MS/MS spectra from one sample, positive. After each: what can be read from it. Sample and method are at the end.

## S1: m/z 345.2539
147.0914[1.0] <C9H11N2+>
149.1072[1.7] <C9H13N2+>
161.1069[1.8] <C10H13N2+>
174.1151[16.7] <C11H14N2+•>
229.1693[2.2] <C15H21N2+>
231.1857[3.6] <C15H23N2+>
244.1934[14.2] <C16H24N2+•>
245.2010[16.5] <C16H25N2+>
259.1425[1.8]
271.2158[1.1]
274.1670[9.8] <C16H22N2O2+•>
327.1956[1.5]
330.2301[3.2] <C20H30N2O2+•>
345.2535[100.0] <precursor>
Annotation?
C21H33N2O2+; most likely C21H32N2O2 as [M+H]+. No structure assigned. Estimated probability 0.76. tR 8.4 min.

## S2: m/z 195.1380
81.0701[7.7] <C6H9+>
89.0598[34.9]
93.0699[9.4] <C7H9+>
95.0856[39.6] <C7H11+>
107.0854[26.1] <C8H11+ (C4H8O2 lost)>
109.1012[100.0] <C8H13+ (C4H6O2 lost)>
111.0805[42.6] <C7H11O+ (C5H8O lost)>
125.0959[32.2] <C8H13O+ (C4H6O lost)>
135.0440[11.4]
136.0474[39.9]
139.0751[39.5] <C8H11O2+ (C4H8 lost)>
149.1323[64.3] <C11H17+ (CH2O2 lost)>
167.1429[41.4] <C11H19O+ (CO lost)>
195.1376[20.3] <precursor>
Annotation?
The ion is C12H19O2+. Estimated probability 1.00. tR 8.5 min.

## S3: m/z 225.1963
83.0856[6.4] <C6H11+>
91.9832[0.9]
100.1120[38.7] <C6H14N+>
109.0648[1.4]
123.0812[1.2]
143.1177[5.6] <C7H15N2O+ (C6H10 lost)>
148.0402[1.0]
210.1250[1.9]
225.1960[100.0] <precursor>
What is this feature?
C13H24N2O, seen as [M+H]+; assigned to Dicyclohexylurea, O=C(NC1CCCCC1)NC1CCCCC1. Class: Organic carbonic acids and derivatives. Estimated probability 0.97. tR 8.5 min.
Possible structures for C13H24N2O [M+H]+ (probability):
  0.97 Dicyclohexylurea, O=C(NC1CCCCC1)NC1CCCCC1
  0.03 other

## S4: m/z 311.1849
127.0753[6.8] <C7H11O2+>
163.1121[6.1] <C11H15O+>
181.1227[4.4] <C11H17O2+>
209.1172[100.0] <C12H17O3+>
219.1746[2.1]
237.1120[68.7] <C13H17O4+ (C4H10O lost)>
247.1688[5.1] <C16H23O2+ (CH2O2 + H2O lost)>
255.1226[11.7] <C13H19O5+ (C4H8 lost)>
265.1798[28.7] <C16H25O3+ (CH2O2 lost)>
293.1743[20.8] <C17H25O4+ (H2O lost)>
311.1873[18.3] <precursor>
Annotation?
The ion is C17H27O5+. Estimated probability 0.94. tR 8.5 min.

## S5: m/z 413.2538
83.0492[8.1] <C5H7O+>
85.0285[99.8] <C4H5O2+>
137.0959[2.2]
157.1008[2.2]
161.0964[6.2] <C11H13O+>
175.1118[30.0] <C12H15O+>
179.1065[2.8]
193.1233[2.6]
201.0753[2.2]
203.1067[11.7] <C13H15O2+>
219.0863[20.9] <C9H15O6+>
221.1174[100.0] <C13H17O3+>
277.1791[14.3] <C17H25O3+>
395.2431[63.0] <C22H35O6+ (H2O lost)>
What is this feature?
Ion formula probably C22H37O7+. Estimated probability 0.80. tR 8.8 min.

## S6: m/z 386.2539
87.0441[39.4] <C4H7O2+>
121.0648[32.9] <C8H9O+>
133.0861[3.8]
163.0754[11.2] <C10H11O2+>
177.1273[58.6] <C12H17O+>
207.1016[100.0] <C12H15O3+>
219.1381[3.6]
263.1640[17.8]
313.1642[16.8] <C16H25O6+ (C4H11N lost)>
Which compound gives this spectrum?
The ion is C20H36NO6+. Class: Benzene and substituted derivatives. Estimated probability 1.00. tR 8.8 min.

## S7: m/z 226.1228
84.9597[5.9]
91.0542[100.0] <C7H7+>
143.9967[3.0]
148.0755[7.7] <C9H10NO+ (C6H6 lost)>
162.0075[9.4]
181.1011[10.2] <C14H13+ (CH3NO lost)>
226.1226[18.4] <precursor>
Annotation?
The ion is C15H16NO+. Estimated probability 1.00. tR 9.0 min.

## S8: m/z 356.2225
146.0596[2.6]
160.0758[3.5]
161.1322[5.8] <C12H17+>
194.0965[2.4]
198.0912[5.4] <C13H12NO+>
246.1284[2.6]
262.1574[9.9]
264.1382[2.6]
280.1687[2.7]
294.2212[100.0] <C21H28N+ (CH2O3 lost)>
302.1898[20.8] <C22H24N+ (3 H2O lost)>
320.2004[79.8] <C22H26NO+ (2 H2O lost)>
338.2114[70.7] <C22H28NO2+ (H2O lost)>
356.2229[49.4] <precursor>
What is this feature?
The ion is C22H30NO3+. Estimated probability 1.00. tR 9.1 min.

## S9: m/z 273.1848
95.0490[5.4] <C6H7O+>
119.0854[5.6] <C9H11+>
133.1010[15.4] <C10H13+>
149.0959[5.0] <C10H13O+>
171.1171[6.5] <C13H15+>
175.1119[16.4] <C12H15O+ (C6H10O lost)>
203.1430[5.0] <C14H19O+ (C4H6O lost)>
211.1474[6.8] <C16H19+ (C2H6O2 lost)>
213.1631[14.4] <C16H21+ (C2H4O2 lost)>
229.1586[23.7] <C16H21O+ (C2H4O lost)>
231.1747[35.2] <C16H23O+ (C2H2O lost)>
255.1738[20.6] <C18H23O+ (H2O lost)>
255.2519[5.7]
273.1847[100.0] <precursor>
Best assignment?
The ion is C18H25O2+. Estimated probability 1.00. tR 9.1 min.

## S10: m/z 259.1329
83.0857[4.0] <C6H11+>
105.0335[100.0] <C7H5O+>
109.1012[24.5] <C8H13+>
111.0805[3.0]
137.0961[24.0] <C9H13O+>
213.1272[2.8]
259.1327[17.0] <precursor>
Identity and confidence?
The ion is C16H19O3+. Estimated probability 1.00. tR 9.1 min.

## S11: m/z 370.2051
91.0543[4.6] <C7H7+>
93.0699[5.7] <C7H9+>
105.0699[6.2] <C8H9+>
107.0855[5.8] <C8H11+>
119.0855[5.2] <C9H11+>
133.1006[9.7] <C10H13+>
140.0375[100.0] <C3H10NO3S+>
147.1171[9.6] <C11H15+>
189.1641[16.8] <C14H21+>
203.1796[4.8] <C15H23+>
208.0640[4.6] <C7H14NO4S+>
213.1630[10.1] <C16H21+>
231.1747[18.5] <C16H23O+>
370.2047[16.7] <precursor>
Which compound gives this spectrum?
The ion is C19H32NO4S+. Estimated probability 0.99. tR 9.2 min.

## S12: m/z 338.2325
95.0853[3.2]
107.0856[5.6] <C8H11+>
123.1168[33.1] <C9H15+>
173.1326[3.3]
183.1021[4.6] <C10H15O3+>
201.1634[18.2] <C15H21+>
219.1385[5.3] <C14H19O2+>
257.1898[7.4] <C18H25O+ (CH7NO3 lost)>
275.2005[33.7] <C18H27O2+ (CH5NO2 lost)>
293.2104[78.8] <C18H29O3+ (CH3NO lost)>
303.1958[7.2] <C19H27O3+ (H2O + NH3 lost)>
321.1737[4.3]
321.2057[100.0] <C19H29O4+ (NH3 lost)>
338.2329[32.8] <precursor>
Identity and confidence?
C19H32NO4+; most likely C19H28O4 as [M+NH4]+. No structure assigned. Estimated probability 0.98. tR 9.3 min.

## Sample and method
Source given for the study: environmental samples
MS platform: Q Exactive
Sample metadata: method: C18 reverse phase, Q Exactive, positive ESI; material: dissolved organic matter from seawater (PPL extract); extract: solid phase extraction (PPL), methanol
Data set: Lab ETNP 2017 and 2018
